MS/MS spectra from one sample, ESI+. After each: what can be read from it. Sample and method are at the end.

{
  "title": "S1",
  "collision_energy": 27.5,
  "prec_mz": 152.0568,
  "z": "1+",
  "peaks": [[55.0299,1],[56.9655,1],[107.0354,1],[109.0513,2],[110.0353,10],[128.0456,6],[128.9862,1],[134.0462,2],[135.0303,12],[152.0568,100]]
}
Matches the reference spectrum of guanine. Formula C5H5N5O, ion [M+H]+, structure Nc1nc(=O)c2[nH]cnc2[nH]1. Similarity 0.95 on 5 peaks.
Peaks: 109.0513 C4H5N4+ (HNCO lost); 110.0353 C4H4N3O+ (CH2N2 lost); 134.0462 C5H4N5+ (H2O lost); 135.0303 C5H3N4O+ (NH3 lost); 152.0568 C5H6N5O+ (precursor)

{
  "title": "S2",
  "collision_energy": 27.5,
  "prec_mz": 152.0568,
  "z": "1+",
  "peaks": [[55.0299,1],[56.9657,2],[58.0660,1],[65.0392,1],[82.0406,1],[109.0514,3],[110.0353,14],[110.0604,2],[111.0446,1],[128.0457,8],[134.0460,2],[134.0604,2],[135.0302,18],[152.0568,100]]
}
Composition C5H6N5O+; not identified further. Likely class: Imidazopyrimidines.
Peaks: 55.0299 C2H3N2+ (C3H3N3O lost); 82.0406 C3H4N3+ (C2H2N2O lost); 109.0514 C4H5N4+ (HNCO lost); 110.0353 C4H4N3O+ (CH2N2 lost); 134.0460 C5H4N5+ (H2O lost); 135.0302 C5H3N4O+ (NH3 lost); 152.0568 C5H6N5O+ (precursor)

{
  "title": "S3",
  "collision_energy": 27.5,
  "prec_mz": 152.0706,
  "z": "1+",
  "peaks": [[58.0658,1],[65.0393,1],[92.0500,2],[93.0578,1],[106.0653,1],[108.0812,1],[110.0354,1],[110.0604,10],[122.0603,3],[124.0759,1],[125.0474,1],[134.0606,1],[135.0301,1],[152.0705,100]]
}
Composition C8H10NO2+; not identified further.
Peaks: 65.0393 C5H5+ (C3H5NO2 lost); 92.0500 C6H6N+ (C2H4O2 lost); 93.0578 C6H7N+•; 106.0653 C7H8N+ (CH2O2 lost); 108.0812 C7H10N+ (CO2 lost); 110.0354 C6H6O2+•; 110.0604 C6H8NO+ (C2H2O lost); 122.0603 C7H8NO+ (CH2O lost); 124.0759 C7H10NO+ (CO lost); 125.0474 C6H7NO2+•; 134.0606 C8H8NO+ (H2O lost); 152.0705 C8H10NO2+ (precursor)

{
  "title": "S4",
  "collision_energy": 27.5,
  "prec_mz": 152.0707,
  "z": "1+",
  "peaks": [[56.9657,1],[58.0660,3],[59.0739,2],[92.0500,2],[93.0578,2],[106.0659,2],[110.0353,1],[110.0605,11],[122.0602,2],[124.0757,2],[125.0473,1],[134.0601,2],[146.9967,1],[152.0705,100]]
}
Composition C8H10NO2+; not identified further.
Peaks: 92.0500 C6H6N+ (C2H4O2 lost); 93.0578 C6H7N+•; 106.0659 C7H8N+ (CH2O2 lost); 110.0605 C6H8NO+ (C2H2O lost); 122.0602 C7H8NO+ (CH2O lost); 124.0757 C7H10NO+ (CO lost); 125.0473 C6H7NO2+•; 134.0601 C8H8NO+ (H2O lost); 152.0705 C8H10NO2+ (precursor)
Chance of each structure for C8H10NO2 [M]+: methyl 1-methylpyridin-1-ium-3-carboxylate, COC(=O)c1ccc[n+](C)c1, p=0.21; not listed, p=0.79

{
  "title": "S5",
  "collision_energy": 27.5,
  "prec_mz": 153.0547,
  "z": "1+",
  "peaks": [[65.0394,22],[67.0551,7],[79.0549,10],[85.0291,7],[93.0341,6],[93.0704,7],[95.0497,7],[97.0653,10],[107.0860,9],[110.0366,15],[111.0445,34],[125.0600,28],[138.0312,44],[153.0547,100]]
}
Composition C8H9O3+; not identified further.
Peaks: 65.0394 C5H5+ (C3H4O3 lost); 67.0551 C5H7+ (C3H2O3 lost); 79.0549 C6H7+ (C2H2O3 lost); 85.0291 C4H5O2+ (C4H4O lost); 93.0341 C6H5O+ (C2H4O2 lost); 95.0497 C6H7O+ (C2H2O2 lost); 97.0653 C6H9O+ (C2O2 lost); 110.0366 C6H6O2+•; 111.0445 C6H7O2+ (C2H2O lost); 125.0600 C7H9O2+ (CO lost); 138.0312 C7H6O3+•; 153.0547 C8H9O3+ (precursor)

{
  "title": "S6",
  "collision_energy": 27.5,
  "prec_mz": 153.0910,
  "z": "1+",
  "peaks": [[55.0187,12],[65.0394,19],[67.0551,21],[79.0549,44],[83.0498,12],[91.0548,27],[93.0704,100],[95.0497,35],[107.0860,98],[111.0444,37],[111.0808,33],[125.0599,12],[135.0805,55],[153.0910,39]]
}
Composition C9H13O2+; not identified further.
Peaks: 55.0187 C3H3O+ (C6H10O lost); 65.0394 C5H5+ (C4H8O2 lost); 67.0551 C5H7+ (C4H6O2 lost); 79.0549 C6H7+ (C3H6O2 lost); 83.0498 C5H7O+ (C4H6O lost); 91.0548 C7H7+ (C2H6O2 lost); 93.0704 C7H9+ (C2H4O2 lost); 95.0497 C6H7O+ (C3H6O lost); 107.0860 C8H11+ (CH2O2 lost); 111.0444 C6H7O2+ (C3H6 lost); 111.0808 C7H11O+ (C2H2O lost); 125.0599 C7H9O2+ (C2H4 lost); 135.0805 C9H11O+ (H2O lost); 153.0910 C9H13O2+ (precursor)

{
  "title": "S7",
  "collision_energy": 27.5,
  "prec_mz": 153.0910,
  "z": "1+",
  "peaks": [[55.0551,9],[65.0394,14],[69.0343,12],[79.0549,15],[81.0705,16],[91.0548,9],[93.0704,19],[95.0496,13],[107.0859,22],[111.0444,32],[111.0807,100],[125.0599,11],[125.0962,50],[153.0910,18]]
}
Composition C9H13O2+; not identified further.
Peaks: 55.0551 C4H7+ (C5H6O2 lost); 65.0394 C5H5+ (C4H8O2 lost); 69.0343 C4H5O+ (C5H8O lost); 79.0549 C6H7+ (C3H6O2 lost); 81.0705 C6H9+ (C3H4O2 lost); 91.0548 C7H7+ (C2H6O2 lost); 93.0704 C7H9+ (C2H4O2 lost); 95.0496 C6H7O+ (C3H6O lost); 107.0859 C8H11+ (CH2O2 lost); 111.0444 C6H7O2+ (C3H6 lost); 111.0807 C7H11O+ (C2H2O lost); 125.0599 C7H9O2+ (C2H4 lost); 125.0962 C8H13O+ (CO lost); 153.0910 C9H13O2+ (precursor)

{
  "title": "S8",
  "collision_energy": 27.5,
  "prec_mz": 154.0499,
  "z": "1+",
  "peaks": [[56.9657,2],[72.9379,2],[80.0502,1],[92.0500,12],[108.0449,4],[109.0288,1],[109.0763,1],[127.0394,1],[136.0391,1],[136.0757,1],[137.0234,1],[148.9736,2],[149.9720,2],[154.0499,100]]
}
C7H8NO3+; most likely C7H7NO3 as [M+H]+. No structure assigned.
Peaks: 80.0502 C5H6N+ (C2H2O3 lost); 92.0500 C6H6N+ (CH2O3 lost); 108.0449 C6H6NO+ (CH2O2 lost); 109.0288 C6H5O2+ (CH3NO lost); 127.0394 C6H7O3+ (HCN lost); 136.0391 C7H6NO2+ (H2O lost); 137.0234 C7H5O3+ (NH3 lost); 154.0499 C7H8NO3+ (precursor)
Chance of each structure for C7H7NO3 [M+H]+: 5-Aminosalicylic acid, Nc1ccc(O)c(C(=O)O)c1, p=0.14; 4-Amino-3-hydroxybenzoic acid, Nc1ccc(C(=O)O)cc1O, p=0.07; 3-amino-4-hydroxybenzoic acid, Nc1cc(C(=O)O)ccc1O, p=0.06; not listed, p=0.73

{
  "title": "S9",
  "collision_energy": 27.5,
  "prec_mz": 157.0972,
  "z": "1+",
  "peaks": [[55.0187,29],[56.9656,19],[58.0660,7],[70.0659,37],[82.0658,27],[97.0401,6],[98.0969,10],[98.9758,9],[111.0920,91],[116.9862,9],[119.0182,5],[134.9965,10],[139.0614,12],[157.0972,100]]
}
C7H13N2O2+; most likely C7H12N2O2 as [M+H]+. No structure assigned.
Peaks: 55.0187 C3H3O+; 58.0660 C3H8N+ (C4H5NO2 lost); 70.0659 C4H8N+ (C3H5NO2 lost); 82.0658 C5H8N+ (C2H5NO2 lost); 97.0401 C4H5N2O+ (C3H8O lost); 98.0969 C6H12N+ (CHNO2 lost); 111.0920 C6H11N2+ (CH2O2 lost); 157.0972 C7H13N2O2+ (precursor)

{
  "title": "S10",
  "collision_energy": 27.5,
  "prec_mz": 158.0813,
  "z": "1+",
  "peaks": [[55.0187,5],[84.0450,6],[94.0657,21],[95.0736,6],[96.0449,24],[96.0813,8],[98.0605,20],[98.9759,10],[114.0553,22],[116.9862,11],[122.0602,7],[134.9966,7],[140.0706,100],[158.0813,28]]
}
C7H12NO3+; most likely C7H11NO3 as [M+H]+. No structure assigned.
Peaks: 55.0187 C3H3O+; 84.0450 C4H6NO+ (C3H6O2 lost); 94.0657 C6H8N+ (CH2O2 + H2O lost); 96.0449 C5H6NO+ (C2H6O2 lost); 96.0813 C6H10N+ (CH2O3 lost); 98.0605 C5H8NO+ (C2H4O2 lost); 114.0553 C5H8NO2+ (C2H4O lost); 122.0602 C7H8NO+ (2 H2O lost); 140.0706 C7H10NO2+ (H2O lost); 158.0813 C7H12NO3+ (precursor)

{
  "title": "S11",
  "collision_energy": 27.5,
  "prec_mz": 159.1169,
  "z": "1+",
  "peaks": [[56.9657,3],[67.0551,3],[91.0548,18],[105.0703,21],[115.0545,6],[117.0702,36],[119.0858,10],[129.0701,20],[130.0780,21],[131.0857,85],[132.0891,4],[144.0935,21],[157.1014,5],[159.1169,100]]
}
Composition C12H15+; not identified further.
Peaks: 91.0548 C7H7+ (C5H8 lost); 105.0703 C8H9+ (C4H6 lost); 115.0545 C9H7+ (C3H8 lost); 117.0702 C9H9+ (C3H6 lost); 119.0858 C9H11+ (C3H4 lost); 129.0701 C10H9+ (C2H6 lost); 130.0780 C10H10+•; 131.0857 C10H11+ (C2H4 lost); 144.0935 C11H12+•; 159.1169 C12H15+ (precursor)

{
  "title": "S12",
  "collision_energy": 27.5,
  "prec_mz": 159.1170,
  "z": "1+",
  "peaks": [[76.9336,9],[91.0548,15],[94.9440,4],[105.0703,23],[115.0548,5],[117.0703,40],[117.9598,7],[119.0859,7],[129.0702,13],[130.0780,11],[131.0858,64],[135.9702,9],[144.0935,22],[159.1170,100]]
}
Composition C12H15+; not identified further.
Peaks: 91.0548 C7H7+ (C5H8 lost); 105.0703 C8H9+ (C4H6 lost); 115.0548 C9H7+ (C3H8 lost); 117.0703 C9H9+ (C3H6 lost); 119.0859 C9H11+ (C3H4 lost); 129.0702 C10H9+ (C2H6 lost); 130.0780 C10H10+•; 131.0858 C10H11+ (C2H4 lost); 144.0935 C11H12+•; 159.1170 C12H15+ (precursor)

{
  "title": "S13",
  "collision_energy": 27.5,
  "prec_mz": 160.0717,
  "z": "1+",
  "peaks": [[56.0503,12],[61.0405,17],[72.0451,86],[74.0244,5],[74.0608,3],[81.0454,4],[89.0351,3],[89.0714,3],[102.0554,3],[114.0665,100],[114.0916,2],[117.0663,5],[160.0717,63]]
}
C5H10N3O3+; most likely C5H9N3O3 as [M+H]+. No structure assigned.
Peaks: 56.0503 C3H6N+; 72.0451 C3H6NO+ (C2H4N2O2 lost); 74.0244 C2H4NO2+ (C3H6N2O lost); 114.0665 C4H8N3O+ (CH2O2 lost); 117.0663 C4H9N2O2+ (HNCO lost); 160.0717 C5H10N3O3+ (precursor)
Chance of each structure for C5H9N3O3 [M+H]+: 3-imino-1,2,4-oxadiazepane-5-carboxylic acid, N=C1NOCCC(C(=O)O)N1, p=0.21; not listed, p=0.79

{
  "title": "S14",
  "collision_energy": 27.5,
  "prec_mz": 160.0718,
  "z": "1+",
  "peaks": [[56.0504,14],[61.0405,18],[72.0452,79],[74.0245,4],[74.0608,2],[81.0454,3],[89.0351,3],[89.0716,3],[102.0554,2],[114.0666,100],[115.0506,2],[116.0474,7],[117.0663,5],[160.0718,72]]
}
C5H10N3O3+; most likely C5H9N3O3 as [M+H]+. No structure assigned. Likely class: Carboxylic acids and derivatives.
Peaks: 56.0504 C3H6N+; 72.0452 C3H6NO+ (C2H4N2O2 lost); 74.0245 C2H4NO2+ (C3H6N2O lost); 114.0666 C4H8N3O+ (CH2O2 lost); 117.0663 C4H9N2O2+ (HNCO lost); 160.0718 C5H10N3O3+ (precursor)
Chance of each structure for C5H9N3O3 [M+H]+: 3-imino-1,2,4-oxadiazepane-5-carboxylic acid, N=C1NOCCC(C(=O)O)N1, p=0.21; not listed, p=0.79

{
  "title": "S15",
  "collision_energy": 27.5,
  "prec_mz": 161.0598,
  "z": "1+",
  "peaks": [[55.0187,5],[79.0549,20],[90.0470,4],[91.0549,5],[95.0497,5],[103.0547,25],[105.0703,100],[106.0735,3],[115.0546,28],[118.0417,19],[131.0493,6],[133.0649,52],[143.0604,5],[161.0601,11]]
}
Composition C10H9O2+; not identified further.
Peaks: 55.0187 C3H3O+; 79.0549 C6H7+ (C4H2O2 lost); 91.0549 C7H7+ (C3H2O2 lost); 95.0497 C6H7O+ (C4H2O lost); 103.0547 C8H7+ (C2H2O2 lost); 105.0703 C8H9+ (C2O2 lost); 115.0546 C9H7+ (CH2O2 lost); 118.0417 C8H6O+•; 131.0493 C9H7O+ (CH2O lost); 133.0649 C9H9O+ (CO lost); 161.0601 C10H9O2+ (precursor)
Chance of each structure for C10H8O2 [M+H]+: Viburtinal, Cc1cocc2c(C=O)ccc1-2, p=0.09; 3-methyl-1-benzofuran-7-carbaldehyde, Cc1coc2c(C=O)cccc12, p=0.04; not listed, p=0.87

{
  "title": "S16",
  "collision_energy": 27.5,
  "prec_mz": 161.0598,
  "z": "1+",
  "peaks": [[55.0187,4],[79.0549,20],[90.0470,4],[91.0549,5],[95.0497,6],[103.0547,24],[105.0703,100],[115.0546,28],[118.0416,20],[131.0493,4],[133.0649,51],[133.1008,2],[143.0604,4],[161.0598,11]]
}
Composition C10H9O2+; not identified further.
Peaks: 55.0187 C3H3O+; 79.0549 C6H7+ (C4H2O2 lost); 91.0549 C7H7+ (C3H2O2 lost); 95.0497 C6H7O+ (C4H2O lost); 103.0547 C8H7+ (C2H2O2 lost); 105.0703 C8H9+ (C2O2 lost); 115.0546 C9H7+ (CH2O2 lost); 118.0416 C8H6O+•; 131.0493 C9H7O+ (CH2O lost); 133.0649 C9H9O+ (CO lost); 161.0598 C10H9O2+ (precursor)
Chance of each structure for C10H8O2 [M+H]+: Viburtinal, Cc1cocc2c(C=O)ccc1-2, p=0.09; 3-methyl-1-benzofuran-7-carbaldehyde, Cc1coc2c(C=O)cccc12, p=0.04; not listed, p=0.87

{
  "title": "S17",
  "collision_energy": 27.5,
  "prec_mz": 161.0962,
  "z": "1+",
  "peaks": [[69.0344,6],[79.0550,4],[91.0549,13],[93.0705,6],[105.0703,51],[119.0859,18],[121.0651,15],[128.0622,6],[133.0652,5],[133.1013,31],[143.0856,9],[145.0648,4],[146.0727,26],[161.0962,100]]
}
Composition C11H13O+; not identified further.
Peaks: 69.0344 C4H5O+ (C7H8 lost); 79.0550 C6H7+ (C5H6O lost); 91.0549 C7H7+ (C4H6O lost); 93.0705 C7H9+ (C4H4O lost); 105.0703 C8H9+ (C3H4O lost); 119.0859 C9H11+ (C2H2O lost); 121.0651 C8H9O+ (C3H4 lost); 128.0622 C10H8+•; 133.0652 C9H9O+ (C2H4 lost); 133.1013 C10H13+ (CO lost); 143.0856 C11H11+ (H2O lost); 145.0648 C10H9O+ (CH4 lost); 146.0727 C10H10O+•; 161.0962 C11H13O+ (precursor)
Chance of each structure: 2,8-dimethyl-3,4-dihydro-2H-chromen-4-ol, Cc1cccc2c1OC(C)CC2O as [M+H-H2O]+, p=0.04; 2,6-dimethyl-2H-chromene, Cc1ccc2c(c1)C=CC(C)O2 as [M+H]+, p=0.03; 2,7-dimethyl-2H-chromene, Cc1ccc2c(c1)OC(C)C=C2 as [M+H]+, p=0.03; Cc1ccc2c(c1)C(O)C(C)CO2 as [M+H-H2O]+ (in silico), p=0.03; not listed, p=0.87

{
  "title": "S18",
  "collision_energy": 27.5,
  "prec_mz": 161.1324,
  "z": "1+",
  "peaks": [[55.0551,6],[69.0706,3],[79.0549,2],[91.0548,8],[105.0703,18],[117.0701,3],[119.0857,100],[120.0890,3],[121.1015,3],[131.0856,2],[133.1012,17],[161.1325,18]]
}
Composition C12H17+; not identified further.
Peaks: 55.0551 C4H7+; 91.0548 C7H7+ (C5H10 lost); 105.0703 C8H9+ (C4H8 lost); 119.0857 C9H11+ (C3H6 lost); 133.1012 C10H13+ (C2H4 lost); 161.1325 C12H17+ (precursor)

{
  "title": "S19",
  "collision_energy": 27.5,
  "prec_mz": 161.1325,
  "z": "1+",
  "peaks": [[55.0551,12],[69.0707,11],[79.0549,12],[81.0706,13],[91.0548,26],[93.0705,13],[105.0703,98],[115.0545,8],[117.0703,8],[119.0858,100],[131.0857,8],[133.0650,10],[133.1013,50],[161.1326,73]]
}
Composition C12H17+; not identified further.
Peaks: 55.0551 C4H7+; 69.0707 C5H9+ (C7H8 lost); 79.0549 C6H7+ (C6H10 lost); 81.0706 C6H9+ (C6H8 lost); 91.0548 C7H7+ (C5H10 lost); 93.0705 C7H9+ (C5H8 lost); 105.0703 C8H9+ (C4H8 lost); 117.0703 C9H9+ (C3H8 lost); 119.0858 C9H11+ (C3H6 lost); 131.0857 C10H11+ (C2H6 lost); 133.1013 C10H13+ (C2H4 lost); 161.1326 C12H17+ (precursor)

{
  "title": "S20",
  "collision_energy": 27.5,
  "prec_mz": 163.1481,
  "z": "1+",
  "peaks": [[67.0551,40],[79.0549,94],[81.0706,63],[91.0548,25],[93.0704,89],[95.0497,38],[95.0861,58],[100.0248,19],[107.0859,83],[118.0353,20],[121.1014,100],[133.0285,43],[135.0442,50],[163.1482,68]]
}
Composition C12H19+; not identified further.
Peaks: 67.0551 C5H7+ (C7H12 lost); 79.0549 C6H7+ (C6H12 lost); 81.0706 C6H9+ (C6H10 lost); 91.0548 C7H7+ (C5H12 lost); 93.0704 C7H9+ (C5H10 lost); 95.0861 C7H11+ (C5H8 lost); 107.0859 C8H11+ (C4H8 lost); 121.1014 C9H13+ (C3H6 lost); 163.1482 C12H19+ (precursor)

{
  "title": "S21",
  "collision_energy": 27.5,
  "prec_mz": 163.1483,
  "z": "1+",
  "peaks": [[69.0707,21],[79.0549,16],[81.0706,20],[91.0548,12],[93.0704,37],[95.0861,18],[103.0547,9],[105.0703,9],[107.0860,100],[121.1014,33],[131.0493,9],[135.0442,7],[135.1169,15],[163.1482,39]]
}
Composition C12H19+; not identified further.
Peaks: 69.0707 C5H9+ (C7H10 lost); 79.0549 C6H7+ (C6H12 lost); 81.0706 C6H9+ (C6H10 lost); 91.0548 C7H7+ (C5H12 lost); 93.0704 C7H9+ (C5H10 lost); 95.0861 C7H11+ (C5H8 lost); 105.0703 C8H9+ (C4H10 lost); 107.0860 C8H11+ (C4H8 lost); 121.1014 C9H13+ (C3H6 lost); 135.1169 C10H15+ (C2H4 lost); 163.1482 C12H19+ (precursor)

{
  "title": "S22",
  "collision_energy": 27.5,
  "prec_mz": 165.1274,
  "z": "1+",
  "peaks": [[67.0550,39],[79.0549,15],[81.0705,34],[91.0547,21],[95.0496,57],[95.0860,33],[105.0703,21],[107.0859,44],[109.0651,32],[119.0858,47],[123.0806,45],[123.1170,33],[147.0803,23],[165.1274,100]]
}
Composition C11H17O+; not identified further.
Peaks: 67.0550 C5H7+ (C6H10O lost); 79.0549 C6H7+ (C5H10O lost); 81.0705 C6H9+ (C5H8O lost); 91.0547 C7H7+ (C4H10O lost); 95.0496 C6H7O+ (C5H10 lost); 95.0860 C7H11+ (C4H6O lost); 105.0703 C8H9+ (C3H8O lost); 107.0859 C8H11+ (C3H6O lost); 109.0651 C7H9O+ (C4H8 lost); 119.0858 C9H11+ (C2H6O lost); 123.0806 C8H11O+ (C3H6 lost); 123.1170 C9H15+ (C2H2O lost); 165.1274 C11H17O+ (precursor)

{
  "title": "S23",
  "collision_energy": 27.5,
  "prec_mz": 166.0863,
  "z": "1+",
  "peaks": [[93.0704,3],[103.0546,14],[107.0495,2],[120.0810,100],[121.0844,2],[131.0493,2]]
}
Phenylalanine, C9H11NO2, [M+H]+, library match (level 2). SMILES NC(Cc1ccccc1)C(=O)O. (Carboxylic acids and derivatives).
Peaks: 93.0704 C7H9+ (C2H3NO2 lost); 103.0546 C8H7+ (CH5NO2 lost); 107.0495 C7H7O+ (C2H5NO lost); 120.0810 C8H10N+ (CH2O2 lost); 131.0493 C9H7O+ (H2O + NH3 lost)

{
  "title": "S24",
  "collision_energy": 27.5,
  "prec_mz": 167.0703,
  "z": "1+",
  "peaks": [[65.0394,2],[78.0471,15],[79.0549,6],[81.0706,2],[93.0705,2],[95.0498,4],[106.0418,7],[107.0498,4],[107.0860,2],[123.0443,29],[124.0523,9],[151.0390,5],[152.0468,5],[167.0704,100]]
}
Composition C9H11O3+; not identified further.
Peaks: 65.0394 C5H5+; 78.0471 C6H6+•; 79.0549 C6H7+ (C3H4O3 lost); 81.0706 C6H9+ (C3H2O3 lost); 93.0705 C7H9+ (C2H2O3 lost); 95.0498 C6H7O+ (C3H4O2 lost); 106.0418 C7H6O+•; 107.0498 C7H7O+ (C2H4O2 lost); 123.0443 C7H7O2+ (C2H4O lost); 124.0523 C7H8O2+•; 151.0390 C8H7O3+ (CH4 lost); 152.0468 C8H8O3+•; 167.0704 C9H11O3+ (precursor)
Chance of each structure for C9H12O4 [M+H-H2O]+: COc1cc(CO)cc(OC)c1O, p=0.29; not listed, p=0.71

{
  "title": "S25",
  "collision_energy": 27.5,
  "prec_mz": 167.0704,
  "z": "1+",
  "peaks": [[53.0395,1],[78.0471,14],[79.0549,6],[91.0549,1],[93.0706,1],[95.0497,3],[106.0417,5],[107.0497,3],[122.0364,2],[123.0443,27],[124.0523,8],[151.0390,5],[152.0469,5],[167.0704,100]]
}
Composition C9H11O3+; not identified further.
Peaks: 53.0395 C4H5+; 78.0471 C6H6+•; 79.0549 C6H7+ (C3H4O3 lost); 91.0549 C7H7+ (C2H4O3 lost); 93.0706 C7H9+ (C2H2O3 lost); 95.0497 C6H7O+ (C3H4O2 lost); 106.0417 C7H6O+•; 107.0497 C7H7O+ (C2H4O2 lost); 123.0443 C7H7O2+ (C2H4O lost); 124.0523 C7H8O2+•; 151.0390 C8H7O3+ (CH4 lost); 152.0469 C8H8O3+•; 167.0704 C9H11O3+ (precursor)
Chance of each structure for C9H12O4 [M+H-H2O]+: COc1cc(CO)cc(OC)c1O, p=0.29; not listed, p=0.71

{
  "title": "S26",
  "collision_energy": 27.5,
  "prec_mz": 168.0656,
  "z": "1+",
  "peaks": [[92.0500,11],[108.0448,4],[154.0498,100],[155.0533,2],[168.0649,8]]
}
C8H10NO3+; most likely C8H9NO3 as [M+H]+. No structure assigned. Likely class: Pyridines and derivatives.
Peaks: 92.0500 C6H6N+ (C2H4O3 lost); 154.0498 C7H8NO3+ (CH2 lost); 168.0649 C8H10NO3+ (precursor)

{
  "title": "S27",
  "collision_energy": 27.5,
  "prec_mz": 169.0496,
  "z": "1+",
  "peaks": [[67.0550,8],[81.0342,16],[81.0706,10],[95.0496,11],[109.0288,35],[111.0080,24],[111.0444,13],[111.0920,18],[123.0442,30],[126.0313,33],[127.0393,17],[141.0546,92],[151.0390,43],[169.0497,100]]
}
Composition C8H9O4+; not identified further.
Peaks: 67.0550 C5H7+; 81.0342 C5H5O+ (C3H4O3 lost); 81.0706 C6H9+ (C2O4 lost); 95.0496 C6H7O+ (C2H2O3 lost); 109.0288 C6H5O2+ (C2H4O2 lost); 111.0080 C5H3O3+ (C3H6O lost); 111.0444 C6H7O2+ (C2H2O2 lost); 123.0442 C7H7O2+ (CH2O2 lost); 126.0313 C6H6O3+•; 127.0393 C6H7O3+ (C2H2O lost); 141.0546 C7H9O3+ (CO lost); 151.0390 C8H7O3+ (H2O lost); 169.0497 C8H9O4+ (precursor)

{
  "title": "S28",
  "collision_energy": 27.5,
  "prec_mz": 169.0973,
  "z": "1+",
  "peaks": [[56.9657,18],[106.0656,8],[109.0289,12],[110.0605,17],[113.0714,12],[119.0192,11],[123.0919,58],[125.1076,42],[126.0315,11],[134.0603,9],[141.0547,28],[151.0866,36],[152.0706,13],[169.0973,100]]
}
C8H13N2O2+; most likely C8H12N2O2 as [M+H]+. No structure assigned.
Peaks: 106.0656 C7H8N+ (CH5NO2 lost); 109.0289 C6H5O2+ (C2H8N2 lost); 110.0605 C6H8NO+ (C2H5NO lost); 113.0714 C5H9N2O+ (C3H4O lost); 123.0919 C7H11N2+ (CH2O2 lost); 125.1076 C7H13N2+ (CO2 lost); 134.0603 C8H8NO+ (H2O + NH3 lost); 151.0866 C8H11N2O+ (H2O lost); 152.0706 C8H10NO2+ (NH3 lost); 169.0973 C8H13N2O2+ (precursor)

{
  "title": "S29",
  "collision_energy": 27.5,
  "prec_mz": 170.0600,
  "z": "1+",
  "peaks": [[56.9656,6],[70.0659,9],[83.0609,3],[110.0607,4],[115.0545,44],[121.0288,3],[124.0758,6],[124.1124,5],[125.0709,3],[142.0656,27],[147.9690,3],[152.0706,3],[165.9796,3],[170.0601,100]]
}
Composition C11H8NO+; not identified further.
Peaks: 115.0545 C9H7+ (C2HNO lost); 142.0656 C10H8N+ (CO lost); 170.0601 C11H8NO+ (precursor)
Chance of each structure for C11H9NO2 [M+H-H2O]+: Indoleacrylic acid, O=C(O)C=Cc1c[nH]c2ccccc12, p=0.30; 3-amino-2-naphthoic acid, Nc1cc2ccccc2cc1C(=O)O, p=0.03; not listed, p=0.67

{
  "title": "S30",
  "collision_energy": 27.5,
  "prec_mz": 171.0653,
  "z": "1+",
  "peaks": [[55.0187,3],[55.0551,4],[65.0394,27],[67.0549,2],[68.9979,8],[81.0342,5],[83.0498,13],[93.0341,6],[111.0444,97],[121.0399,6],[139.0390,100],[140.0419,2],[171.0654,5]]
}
C8H11O4+; most likely C8H10O4 as [M+H]+. No structure assigned.
Peaks: 65.0394 C5H5+; 68.9979 C3HO2+; 81.0342 C5H5O+ (C3H6O3 lost); 83.0498 C5H7O+ (C3H4O3 lost); 93.0341 C6H5O+ (C2H6O3 lost); 111.0444 C6H7O2+ (C2H4O2 lost); 139.0390 C7H7O3+ (CH4O lost); 171.0654 C8H11O4+ (precursor)

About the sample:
Study organism: Wisteria sinensis
Instrument: Q Exactive
Title: Reference metabolome of Wisteria sinensis, several tissues, redundant spectra removed
